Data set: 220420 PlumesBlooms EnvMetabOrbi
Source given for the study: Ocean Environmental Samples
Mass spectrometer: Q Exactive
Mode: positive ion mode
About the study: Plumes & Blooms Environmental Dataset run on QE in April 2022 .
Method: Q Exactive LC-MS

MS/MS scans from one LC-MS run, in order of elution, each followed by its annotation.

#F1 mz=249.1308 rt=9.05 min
83.0856 32 C6H11+
95.0490 33 C6H7O+
107.0854 23 C8H11+
119.0854 20 C9H11+
147.1166 21 C11H15+
161.0420 105 C10H9S+ loss of C5H12O
161.0963 24 C11H13O+ loss of C4H8S
163.0581 32 C10H11S+ loss of C5H10O
175.0578 338 C11H11S+ loss of C4H10O
175.1114 23 C12H15O+ loss of C3H6S
189.0734 332 C12H13S+ loss of C3H8O
189.1269 33 C13H17O+ loss of C2H4S
190.0815 21
198.1404 22
199.1483 26 C15H19+ loss of H2OS
203.0886 84 C13H15S+ loss of C2H6O
203.1427 22 C14H19O+ loss of CH2S
216.0971 22
217.1227 21
231.1195 52 C15H19S+ loss of H2O
231.1386 24
249.1306 999 C15H21OS+ precursor
-> Composition C15H21OS+; not identified further. Confidence 0.91.

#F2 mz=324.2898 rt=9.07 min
79.0546 148 C6H7+
81.0701 471 C6H9+
95.0856 529 C7H11+
107.0854 158 C8H11+
109.1012 387 C8H13+
121.1010 281 C9H13+
123.0805 999 C8H11O+
123.1168 176 C9H15+
133.1011 222 C10H13+
135.1172 138 C10H15+
155.1078 135
203.0066 258
209.1534 136 C13H21O2+
233.1537 183
261.1851 239
271.1699 133
289.1441 153
289.1796 529
289.2527 177 C20H33O+ loss of H2O + NH3
307.1544 204
307.1902 516
307.2639 610 C20H35O2+ loss of NH3
-> Composition C20H38NO2+; not identified further. Confidence 1.00.

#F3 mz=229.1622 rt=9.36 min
77.0058 41 C2H5OS+
81.0701 101 C6H9+
83.0857 57 C6H11+
91.0212 16 C3H7OS+
93.0698 24 C7H9+
95.0856 120 C7H11+
97.1012 81 C7H13+
105.0368 29 C4H9OS+
107.0854 21 C8H11+
109.1013 134 C8H13+
111.1170 27 C8H15+
119.0524 22 C5H11OS+
121.1012 21 C9H13+
123.1169 84 C9H15+
133.0677 15 C6H13OS+ loss of C7H12
137.1325 22 C10H17+ loss of C3H8OS
155.0859 14
159.0813 13
169.1016 19
179.1792 45 C13H23+ loss of H2OS
211.1267 33
229.1621 999 C13H25OS+ precursor
-> Likely formula C13H24OS ([M+H]+, ion C13H25OS+). Confidence 0.91.

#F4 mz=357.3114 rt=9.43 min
81.0700 162 C6H9+
93.0699 147 C7H9+
95.0858 194 C7H11+
99.0805 390 C6H11O+
107.0857 131 C8H11+
109.1013 135 C8H13+
142.1591 121 C9H20N+
170.1538 114 C10H20NO+
197.1527 200
210.1491 115
212.1651 121 C12H22NO2+
213.1965 109 C12H25N2O+
214.1802 999 C12H24NO2+
215.1645 536 C12H23O3+
277.2172 255
289.1394 127
295.2277 199
311.3064 181 C19H39N2O+ loss of CH2O2
312.2537 732 C18H34NO3+ loss of C2H7N
329.3164 175 C19H41N2O2+ loss of CO
339.2310 147
339.3022 250
-> Composition C20H41N2O3+; not identified further. Confidence 0.98.

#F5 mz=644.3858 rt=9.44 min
81.0701 136 C6H9+
84.0448 85
85.0286 111 C4H5O2+
91.0390 66 C3H7O3+
95.0491 71 C6H7O+
95.0857 201 C7H11+
97.1011 67 C7H13+
100.1122 57
102.0551 414
109.0647 59 C7H9O+
109.1013 136 C8H13+
123.1169 65 C9H15+
135.0803 58 C9H11O+
145.0494 80 C6H9O4+
211.2064 200 C14H27O+
236.1486 136 C10H22NO5+
285.2425 999 C17H33O3+
303.2535 258 C17H35O4+
309.2434 122 C19H33O3+
498.3802 241 C28H52NO6+
516.3897 702
644.3943 91
-> Composition C29H58NO14+; not identified further. Confidence 0.99.
